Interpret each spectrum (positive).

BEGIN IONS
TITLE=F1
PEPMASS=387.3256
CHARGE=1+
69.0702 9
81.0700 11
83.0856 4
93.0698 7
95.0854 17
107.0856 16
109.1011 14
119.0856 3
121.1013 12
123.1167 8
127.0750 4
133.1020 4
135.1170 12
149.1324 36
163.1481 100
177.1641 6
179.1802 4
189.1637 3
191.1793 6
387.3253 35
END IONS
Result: Composition C26H43O2+; not identified further. Class: Prenol lipids. (p = 0.99). Elutes at 8.9 min.
Annotated peaks: m/z 387.3253 C26H43O2+ precursor | m/z 191.1793 C14H23+ | m/z 177.1641 C13H21+ | m/z 163.1481 C12H19+ | m/z 109.1011 C8H13+ | m/z 107.0856 C8H11+ | m/z 95.0854 C7H11+ | m/z 93.0698 C7H9+ | m/z 83.0856 C6H11+ | m/z 81.0700 C6H9+ | m/z 69.0702 C5H9+

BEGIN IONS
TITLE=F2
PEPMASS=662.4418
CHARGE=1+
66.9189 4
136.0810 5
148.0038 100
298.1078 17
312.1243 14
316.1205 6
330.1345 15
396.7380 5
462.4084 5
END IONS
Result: Unknown. Elutes at 9.2 min.

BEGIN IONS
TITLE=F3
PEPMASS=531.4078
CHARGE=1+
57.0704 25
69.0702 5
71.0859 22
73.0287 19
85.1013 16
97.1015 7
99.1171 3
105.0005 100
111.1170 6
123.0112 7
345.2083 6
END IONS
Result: Level 3: C30H58O5S | [M+H]+ | CCCCCCCCCCCCOC(=O)CCSCCC(=O)OCCCCCCC(O)CCCCC or isomer Branching and double-bond position are not determined by this spectrum. Compound class: Organic acids and derivatives / Carboxylic acids and derivatives. Elutes at 9.8 min.
Annotated peaks: m/z 345.2083 C18H33O4S+ | m/z 123.0112 C3H7O3S+ | m/z 111.1170 C8H15+ | m/z 105.0005 C3H5O2S+ | m/z 99.1171 C7H15+ | m/z 97.1015 C7H13+ | m/z 85.1013 C6H13+ | m/z 73.0287 C3H5O2+ | m/z 71.0859 C5H11+

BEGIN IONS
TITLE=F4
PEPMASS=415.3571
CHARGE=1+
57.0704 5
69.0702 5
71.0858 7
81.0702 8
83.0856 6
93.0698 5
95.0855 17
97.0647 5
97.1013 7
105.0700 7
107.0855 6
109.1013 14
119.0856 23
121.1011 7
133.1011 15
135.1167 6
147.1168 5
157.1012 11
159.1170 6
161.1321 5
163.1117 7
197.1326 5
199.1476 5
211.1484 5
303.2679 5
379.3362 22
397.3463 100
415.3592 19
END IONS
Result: Likely formula C28H46O2 ([M+H]+, ion C28H47O2+). (p = 0.84). Elutes at 8.7 min.
Annotated peaks: m/z 415.3592 C28H47O2+ precursor | m/z 397.3463 C28H45O+ | m/z 379.3362 C28H43+ | m/z 303.2679 C21H35O+ | m/z 211.1484 C16H19+ | m/z 199.1476 C15H19+ | m/z 197.1326 C15H17+ | m/z 163.1117 C11H15O+ | m/z 161.1321 C12H17+ | m/z 159.1170 C12H15+ | m/z 157.1012 C12H13+ | m/z 147.1168 C11H15+ | m/z 133.1011 C10H13+ | m/z 119.0856 C9H11+ | m/z 109.1013 C8H13+ | m/z 107.0855 C8H11+ | m/z 105.0700 C8H9+ | m/z 97.1013 C7H13+ | m/z 97.0647 C6H9O+ | m/z 95.0855 C7H11+ | m/z 93.0698 C7H9+ | m/z 83.0856 C6H11+ | m/z 81.0702 C6H9+ | m/z 71.0858 C5H11+ | m/z 69.0702 C5H9+ | m/z 57.0704 C4H9+

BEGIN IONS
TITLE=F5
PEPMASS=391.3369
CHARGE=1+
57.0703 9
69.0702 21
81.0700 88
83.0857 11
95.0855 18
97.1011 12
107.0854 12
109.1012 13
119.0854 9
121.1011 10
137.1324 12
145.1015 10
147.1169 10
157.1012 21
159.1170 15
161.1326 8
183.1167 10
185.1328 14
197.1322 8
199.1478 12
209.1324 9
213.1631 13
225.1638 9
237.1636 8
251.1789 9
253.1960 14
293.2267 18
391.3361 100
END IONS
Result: Composition C29H43+; not identified further. Class: Steroids and steroid derivatives. (p = 0.91). Elutes at 8.7 min.
Annotated peaks: m/z 391.3361 C29H43+ precursor | m/z 293.2267 C22H29+ | m/z 251.1789 C19H23+ | m/z 237.1636 C18H21+ | m/z 225.1638 C17H21+ | m/z 213.1631 C16H21+ | m/z 209.1324 C16H17+ | m/z 199.1478 C15H19+ | m/z 197.1322 C15H17+ | m/z 185.1328 C14H17+ | m/z 183.1167 C14H15+ | m/z 161.1326 C12H17+ | m/z 159.1170 C12H15+ | m/z 157.1012 C12H13+ | m/z 147.1169 C11H15+ | m/z 145.1015 C11H13+ | m/z 137.1324 C10H17+ | m/z 119.0854 C9H11+ | m/z 109.1012 C8H13+ | m/z 107.0854 C8H11+ | m/z 97.1011 C7H13+ | m/z 95.0855 C7H11+ | m/z 83.0857 C6H11+ | m/z 81.0700 C6H9+ | m/z 69.0702 C5H9+ | m/z 57.0703 C4H9+

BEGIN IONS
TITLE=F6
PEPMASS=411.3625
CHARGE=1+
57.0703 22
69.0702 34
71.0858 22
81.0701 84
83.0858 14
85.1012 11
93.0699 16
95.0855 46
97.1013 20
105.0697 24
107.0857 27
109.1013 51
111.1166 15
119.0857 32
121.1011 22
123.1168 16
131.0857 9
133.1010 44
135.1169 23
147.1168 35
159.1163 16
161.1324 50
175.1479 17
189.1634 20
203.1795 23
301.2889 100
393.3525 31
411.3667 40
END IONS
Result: Composition C29H47O+; not identified further. (p = 1.00). Elutes at 9.1 min.
Annotated peaks: m/z 411.3667 C29H47O+ precursor | m/z 393.3525 C29H45+ | m/z 301.2889 C22H37+ | m/z 203.1795 C15H23+ | m/z 189.1634 C14H21+ | m/z 175.1479 C13H19+ | m/z 161.1324 C12H17+ | m/z 159.1163 C12H15+ | m/z 147.1168 C11H15+ | m/z 133.1010 C10H13+ | m/z 131.0857 C10H11+ | m/z 119.0857 C9H11+ | m/z 111.1166 C8H15+ | m/z 109.1013 C8H13+ | m/z 107.0857 C8H11+ | m/z 105.0697 C8H9+ | m/z 97.1013 C7H13+ | m/z 95.0855 C7H11+ | m/z 93.0699 C7H9+ | m/z 85.1012 C6H13+ | m/z 83.0858 C6H11+ | m/z 81.0701 C6H9+ | m/z 71.0858 C5H11+ | m/z 69.0702 C5H9+ | m/z 57.0703 C4H9+

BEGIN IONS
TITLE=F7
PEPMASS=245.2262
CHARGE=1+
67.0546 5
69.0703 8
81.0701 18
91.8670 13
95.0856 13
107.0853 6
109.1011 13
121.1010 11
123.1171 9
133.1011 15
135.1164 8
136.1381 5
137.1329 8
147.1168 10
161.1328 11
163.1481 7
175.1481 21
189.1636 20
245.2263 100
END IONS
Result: Composition C18H29+; not identified further. (p = 1.00). Elutes at 8.7 min.
Annotated peaks: m/z 245.2263 C18H29+ precursor | m/z 189.1636 C14H21+ | m/z 175.1481 C13H19+ | m/z 163.1481 C12H19+ | m/z 161.1328 C12H17+ | m/z 147.1168 C11H15+ | m/z 137.1329 C10H17+ | m/z 133.1011 C10H13+ | m/z 109.1011 C8H13+ | m/z 107.0853 C8H11+ | m/z 95.0856 C7H11+ | m/z 81.0701 C6H9+ | m/z 69.0703 C5H9+ | m/z 67.0546 C5H7+

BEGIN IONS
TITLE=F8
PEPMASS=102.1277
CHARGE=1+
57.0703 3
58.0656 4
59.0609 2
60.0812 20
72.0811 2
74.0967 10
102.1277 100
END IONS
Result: Composition C6H16N+; not identified further. Class: Organonitrogen compounds. (p = 1.00). Elutes at 11.8 min.
Annotated peaks: m/z 102.1277 C6H16N+ precursor | m/z 74.0967 C4H12N+ | m/z 72.0811 C4H10N+ | m/z 60.0812 C3H10N+ | m/z 58.0656 C3H8N+ | m/z 57.0703 C4H9+

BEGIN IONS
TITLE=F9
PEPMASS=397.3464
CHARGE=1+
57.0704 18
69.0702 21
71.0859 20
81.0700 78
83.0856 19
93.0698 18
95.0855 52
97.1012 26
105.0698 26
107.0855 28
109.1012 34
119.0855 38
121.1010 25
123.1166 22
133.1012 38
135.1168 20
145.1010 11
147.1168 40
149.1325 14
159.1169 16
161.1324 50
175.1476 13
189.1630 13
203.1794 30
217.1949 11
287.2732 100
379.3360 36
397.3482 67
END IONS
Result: Composition C28H45O+; not identified further. Class: Steroids and steroid derivatives. (p = 1.00). Elutes at 8.8 min.
Annotated peaks: m/z 397.3482 C28H45O+ precursor | m/z 379.3360 C28H43+ | m/z 287.2732 C21H35+ | m/z 217.1949 C16H25+ | m/z 203.1794 C15H23+ | m/z 189.1630 C14H21+ | m/z 175.1476 C13H19+ | m/z 161.1324 C12H17+ | m/z 159.1169 C12H15+ | m/z 147.1168 C11H15+ | m/z 145.1010 C11H13+ | m/z 133.1012 C10H13+ | m/z 119.0855 C9H11+ | m/z 109.1012 C8H13+ | m/z 107.0855 C8H11+ | m/z 105.0698 C8H9+ | m/z 97.1012 C7H13+ | m/z 95.0855 C7H11+ | m/z 93.0698 C7H9+ | m/z 83.0856 C6H11+ | m/z 81.0700 C6H9+ | m/z 71.0859 C5H11+ | m/z 69.0702 C5H9+ | m/z 57.0704 C4H9+
Structure candidates for C28H44O [M+H]+, most likely first: ergosta-5,7,24(28)-trien-3beta-ol, C=C(CCC(C)C1CCC2C3=CC=C4CC(O)CCC4(C)C3CCC21C)C(C)C, p=0.08 | Vitamin D2, C=C1CCC(O)CC1=CC=C1CCCC2(C)C1CCC2C(C)C=CC(C)C(C)C, p=0.05 | none of these, p=0.87

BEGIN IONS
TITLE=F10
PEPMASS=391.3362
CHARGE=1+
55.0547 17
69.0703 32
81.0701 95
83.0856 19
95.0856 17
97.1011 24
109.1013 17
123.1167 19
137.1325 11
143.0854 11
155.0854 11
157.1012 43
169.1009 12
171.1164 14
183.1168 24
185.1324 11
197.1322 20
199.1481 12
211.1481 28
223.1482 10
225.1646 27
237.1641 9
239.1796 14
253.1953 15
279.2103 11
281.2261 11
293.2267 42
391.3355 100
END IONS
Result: Composition C29H43+; not identified further. Class: Steroids and steroid derivatives. (p = 0.91). Elutes at 9.6 min.
Annotated peaks: m/z 391.3355 C29H43+ precursor | m/z 293.2267 C22H29+ | m/z 281.2261 C21H29+ | m/z 279.2103 C21H27+ | m/z 253.1953 C19H25+ | m/z 239.1796 C18H23+ | m/z 237.1641 C18H21+ | m/z 225.1646 C17H21+ | m/z 223.1482 C17H19+ | m/z 211.1481 C16H19+ | m/z 199.1481 C15H19+ | m/z 197.1322 C15H17+ | m/z 185.1324 C14H17+ | m/z 183.1168 C14H15+ | m/z 171.1164 C13H15+ | m/z 169.1009 C13H13+ | m/z 157.1012 C12H13+ | m/z 155.0854 C12H11+ | m/z 143.0854 C11H11+ | m/z 137.1325 C10H17+ | m/z 109.1013 C8H13+ | m/z 97.1011 C7H13+ | m/z 95.0856 C7H11+ | m/z 83.0856 C6H11+ | m/z 81.0701 C6H9+ | m/z 69.0703 C5H9+ | m/z 55.0547 C4H7+

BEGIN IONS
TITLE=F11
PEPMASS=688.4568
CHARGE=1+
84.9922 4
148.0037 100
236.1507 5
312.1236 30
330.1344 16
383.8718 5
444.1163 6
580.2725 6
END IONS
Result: Not annotated. Elutes at 9.1 min.

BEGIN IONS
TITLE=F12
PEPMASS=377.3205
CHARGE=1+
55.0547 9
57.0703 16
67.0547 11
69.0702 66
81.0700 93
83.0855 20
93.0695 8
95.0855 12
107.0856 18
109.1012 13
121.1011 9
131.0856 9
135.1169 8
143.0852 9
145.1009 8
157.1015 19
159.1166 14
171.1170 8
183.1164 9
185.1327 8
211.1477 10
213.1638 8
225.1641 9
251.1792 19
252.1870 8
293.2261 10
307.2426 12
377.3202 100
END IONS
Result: Composition C28H41+; not identified further. Class: Steroids and steroid derivatives. (p = 0.99). Elutes at 8.6 min.
Annotated peaks: m/z 377.3202 C28H41+ precursor | m/z 307.2426 C23H31+ | m/z 293.2261 C22H29+ | m/z 251.1792 C19H23+ | m/z 225.1641 C17H21+ | m/z 213.1638 C16H21+ | m/z 211.1477 C16H19+ | m/z 185.1327 C14H17+ | m/z 183.1164 C14H15+ | m/z 171.1170 C13H15+ | m/z 159.1166 C12H15+ | m/z 157.1015 C12H13+ | m/z 145.1009 C11H13+ | m/z 143.0852 C11H11+ | m/z 131.0856 C10H11+ | m/z 109.1012 C8H13+ | m/z 107.0856 C8H11+ | m/z 95.0855 C7H11+ | m/z 93.0695 C7H9+ | m/z 83.0855 C6H11+ | m/z 81.0700 C6H9+ | m/z 69.0702 C5H9+ | m/z 67.0547 C5H7+ | m/z 57.0703 C4H9+ | m/z 55.0547 C4H7+
Structure candidates for C28H44O2 [M+H-2H2O]+, most likely first: CC(C)C(C)C=CC(C)(O)C1CCC2C3=CC=C4CC(O)CCC4(C)C3CCC21C, p=0.07 | 5,6-Epoxyergosterol, CC(C)C(C)C=CC(C)C1CCC2C3=CC4OC45CC(O)CCC5(C)C3CCC21C, p=0.03 | none of these, p=0.90

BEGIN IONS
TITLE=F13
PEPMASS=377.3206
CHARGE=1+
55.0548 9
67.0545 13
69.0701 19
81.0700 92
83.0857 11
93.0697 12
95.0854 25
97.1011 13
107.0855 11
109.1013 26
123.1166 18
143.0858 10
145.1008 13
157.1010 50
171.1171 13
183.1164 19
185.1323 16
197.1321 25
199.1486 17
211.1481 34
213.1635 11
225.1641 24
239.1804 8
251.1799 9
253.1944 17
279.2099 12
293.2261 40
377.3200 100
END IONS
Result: Composition C28H41+; not identified further. (p = 0.98). Elutes at 9.4 min.
Annotated peaks: m/z 377.3200 C28H41+ precursor | m/z 293.2261 C22H29+ | m/z 279.2099 C21H27+ | m/z 253.1944 C19H25+ | m/z 251.1799 C19H23+ | m/z 239.1804 C18H23+ | m/z 225.1641 C17H21+ | m/z 213.1635 C16H21+ | m/z 211.1481 C16H19+ | m/z 199.1486 C15H19+ | m/z 197.1321 C15H17+ | m/z 185.1323 C14H17+ | m/z 183.1164 C14H15+ | m/z 171.1171 C13H15+ | m/z 157.1010 C12H13+ | m/z 145.1008 C11H13+ | m/z 143.0858 C11H11+ | m/z 109.1013 C8H13+ | m/z 107.0855 C8H11+ | m/z 97.1011 C7H13+ | m/z 95.0854 C7H11+ | m/z 93.0697 C7H9+ | m/z 83.0857 C6H11+ | m/z 81.0700 C6H9+ | m/z 69.0701 C5H9+ | m/z 67.0545 C5H7+ | m/z 55.0548 C4H7+

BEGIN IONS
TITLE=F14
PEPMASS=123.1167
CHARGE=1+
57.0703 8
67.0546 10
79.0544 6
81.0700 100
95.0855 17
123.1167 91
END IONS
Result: Composition C9H15+; not identified further. (p = 1.00). Elutes at 8.7 min.
Annotated peaks: m/z 95.0855 C7H11+ | m/z 81.0700 C6H9+ | m/z 79.0544 C6H7+ | m/z 67.0546 C5H7+ | m/z 57.0703 C4H9+

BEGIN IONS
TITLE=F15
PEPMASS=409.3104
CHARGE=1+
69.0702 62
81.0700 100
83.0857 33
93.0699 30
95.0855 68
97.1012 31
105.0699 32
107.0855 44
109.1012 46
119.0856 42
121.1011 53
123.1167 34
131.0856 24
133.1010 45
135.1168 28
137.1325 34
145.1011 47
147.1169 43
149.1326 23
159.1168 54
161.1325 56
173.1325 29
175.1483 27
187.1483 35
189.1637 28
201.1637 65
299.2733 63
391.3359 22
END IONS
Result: Composition C28H41O2+; not identified further. (p = 1.00). Elutes at 8.7 min.
Annotated peaks: m/z 299.2733 C22H35+ | m/z 201.1637 C15H21+ | m/z 189.1637 C14H21+ | m/z 187.1483 C14H19+ | m/z 175.1483 C13H19+ | m/z 173.1325 C13H17+ | m/z 161.1325 C12H17+ | m/z 159.1168 C12H15+ | m/z 147.1169 C11H15+ | m/z 145.1011 C11H13+ | m/z 137.1325 C10H17+ | m/z 133.1010 C10H13+ | m/z 131.0856 C10H11+ | m/z 119.0856 C9H11+ | m/z 109.1012 C8H13+ | m/z 107.0855 C8H11+ | m/z 105.0699 C8H9+ | m/z 97.1012 C7H13+ | m/z 95.0855 C7H11+ | m/z 93.0699 C7H9+ | m/z 83.0857 C6H11+ | m/z 81.0700 C6H9+ | m/z 69.0702 C5H9+

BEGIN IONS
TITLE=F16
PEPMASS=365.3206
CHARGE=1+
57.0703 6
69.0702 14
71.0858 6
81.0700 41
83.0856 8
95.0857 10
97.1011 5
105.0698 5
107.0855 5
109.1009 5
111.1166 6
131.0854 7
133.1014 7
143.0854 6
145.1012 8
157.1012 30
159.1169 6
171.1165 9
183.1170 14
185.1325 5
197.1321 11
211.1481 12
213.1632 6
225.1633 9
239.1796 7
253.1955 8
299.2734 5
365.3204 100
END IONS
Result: Composition C27H41+; not identified further. Class: Steroids and steroid derivatives. (p = 0.91). Elutes at 9.6 min.
Annotated peaks: m/z 365.3204 C27H41+ precursor | m/z 299.2734 C22H35+ | m/z 253.1955 C19H25+ | m/z 239.1796 C18H23+ | m/z 225.1633 C17H21+ | m/z 213.1632 C16H21+ | m/z 211.1481 C16H19+ | m/z 197.1321 C15H17+ | m/z 185.1325 C14H17+ | m/z 183.1170 C14H15+ | m/z 171.1165 C13H15+ | m/z 159.1169 C12H15+ | m/z 157.1012 C12H13+ | m/z 145.1012 C11H13+ | m/z 143.0854 C11H11+ | m/z 133.1014 C10H13+ | m/z 131.0854 C10H11+ | m/z 111.1166 C8H15+ | m/z 109.1009 C8H13+ | m/z 107.0855 C8H11+ | m/z 105.0698 C8H9+ | m/z 97.1011 C7H13+ | m/z 95.0857 C7H11+ | m/z 83.0856 C6H11+ | m/z 81.0700 C6H9+ | m/z 71.0858 C5H11+ | m/z 69.0702 C5H9+ | m/z 57.0703 C4H9+

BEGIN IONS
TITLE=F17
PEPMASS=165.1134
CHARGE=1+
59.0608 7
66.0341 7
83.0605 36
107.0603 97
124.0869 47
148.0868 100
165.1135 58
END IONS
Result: Composition C8H13N4+; not identified further. (p = 1.00). Elutes at 11.8 min.
Annotated peaks: m/z 165.1135 C8H13N4+ precursor | m/z 148.0868 C8H10N3+ | m/z 124.0869 C6H10N3+ | m/z 107.0603 C6H7N2+ | m/z 83.0605 C4H7N2+ | m/z 66.0341 C4H4N+ | m/z 59.0608 C2H7N2+

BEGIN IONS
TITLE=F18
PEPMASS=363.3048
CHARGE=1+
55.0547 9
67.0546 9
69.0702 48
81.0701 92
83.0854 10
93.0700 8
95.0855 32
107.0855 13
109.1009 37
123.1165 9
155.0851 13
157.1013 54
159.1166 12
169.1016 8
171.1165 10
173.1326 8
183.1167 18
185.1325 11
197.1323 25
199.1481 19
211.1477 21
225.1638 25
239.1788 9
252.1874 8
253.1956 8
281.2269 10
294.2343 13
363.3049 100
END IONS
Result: Ion formula probably C27H39+. (p = 0.78). Elutes at 9.2 min.
Annotated peaks: m/z 363.3049 C27H39+ precursor | m/z 294.2343 C22H30+• | m/z 281.2269 C21H29+ | m/z 253.1956 C19H25+ | m/z 239.1788 C18H23+ | m/z 225.1638 C17H21+ | m/z 211.1477 C16H19+ | m/z 199.1481 C15H19+ | m/z 197.1323 C15H17+ | m/z 185.1325 C14H17+ | m/z 183.1167 C14H15+ | m/z 173.1326 C13H17+ | m/z 171.1165 C13H15+ | m/z 169.1016 C13H13+ | m/z 159.1166 C12H15+ | m/z 157.1013 C12H13+ | m/z 155.0851 C12H11+ | m/z 109.1009 C8H13+ | m/z 107.0855 C8H11+ | m/z 95.0855 C7H11+ | m/z 93.0700 C7H9+ | m/z 83.0854 C6H11+ | m/z 81.0701 C6H9+ | m/z 69.0702 C5H9+ | m/z 67.0546 C5H7+ | m/z 55.0547 C4H7+

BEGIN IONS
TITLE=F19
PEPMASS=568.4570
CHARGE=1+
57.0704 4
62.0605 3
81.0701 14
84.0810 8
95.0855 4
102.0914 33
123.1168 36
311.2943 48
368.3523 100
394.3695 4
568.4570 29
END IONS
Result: Composition C33H62NO6+; not identified further. Class: Fatty Acyls. (p = 0.99). Elutes at 8.8 min.
Annotated peaks: m/z 568.4570 C33H62NO6+ precursor | m/z 368.3523 C23H46NO2+ | m/z 311.2943 C20H39O2+ | m/z 102.0914 C5H12NO+ | m/z 95.0855 C7H11+ | m/z 84.0810 C5H10N+ | m/z 81.0701 C6H9+

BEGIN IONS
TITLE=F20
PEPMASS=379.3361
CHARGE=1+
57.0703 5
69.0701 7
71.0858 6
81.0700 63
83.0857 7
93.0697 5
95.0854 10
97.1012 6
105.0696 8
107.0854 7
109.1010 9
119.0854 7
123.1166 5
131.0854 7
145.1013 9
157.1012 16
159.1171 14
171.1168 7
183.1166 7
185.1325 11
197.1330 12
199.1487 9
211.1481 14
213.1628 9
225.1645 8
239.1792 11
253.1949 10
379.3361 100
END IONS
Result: Composition C28H43+; not identified further. Class: Steroids and steroid derivatives. (p = 0.92). Elutes at 8.9 min.
Annotated peaks: m/z 379.3361 C28H43+ precursor | m/z 253.1949 C19H25+ | m/z 239.1792 C18H23+ | m/z 225.1645 C17H21+ | m/z 213.1628 C16H21+ | m/z 211.1481 C16H19+ | m/z 199.1487 C15H19+ | m/z 197.1330 C15H17+ | m/z 185.1325 C14H17+ | m/z 183.1166 C14H15+ | m/z 171.1168 C13H15+ | m/z 159.1171 C12H15+ | m/z 157.1012 C12H13+ | m/z 145.1013 C11H13+ | m/z 131.0854 C10H11+ | m/z 119.0854 C9H11+ | m/z 109.1010 C8H13+ | m/z 107.0854 C8H11+ | m/z 105.0696 C8H9+ | m/z 97.1012 C7H13+ | m/z 95.0854 C7H11+ | m/z 93.0697 C7H9+ | m/z 83.0857 C6H11+ | m/z 81.0700 C6H9+ | m/z 71.0858 C5H11+ | m/z 69.0701 C5H9+ | m/z 57.0703 C4H9+

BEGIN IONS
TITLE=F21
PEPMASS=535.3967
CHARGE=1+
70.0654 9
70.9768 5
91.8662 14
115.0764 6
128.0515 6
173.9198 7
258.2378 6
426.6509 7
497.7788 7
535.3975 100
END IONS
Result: Unknown. Elutes at 9.0 min.

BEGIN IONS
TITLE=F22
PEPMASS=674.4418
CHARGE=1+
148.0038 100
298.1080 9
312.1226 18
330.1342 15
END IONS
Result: Unknown. Elutes at 8.9 min.

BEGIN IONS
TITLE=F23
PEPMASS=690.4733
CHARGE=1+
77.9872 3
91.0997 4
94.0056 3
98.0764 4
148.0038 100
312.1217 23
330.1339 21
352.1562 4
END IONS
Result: Unknown. Elutes at 11.7 min.

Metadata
Source given for the study: environmental samples
Acquired on: Q Exactive
Method: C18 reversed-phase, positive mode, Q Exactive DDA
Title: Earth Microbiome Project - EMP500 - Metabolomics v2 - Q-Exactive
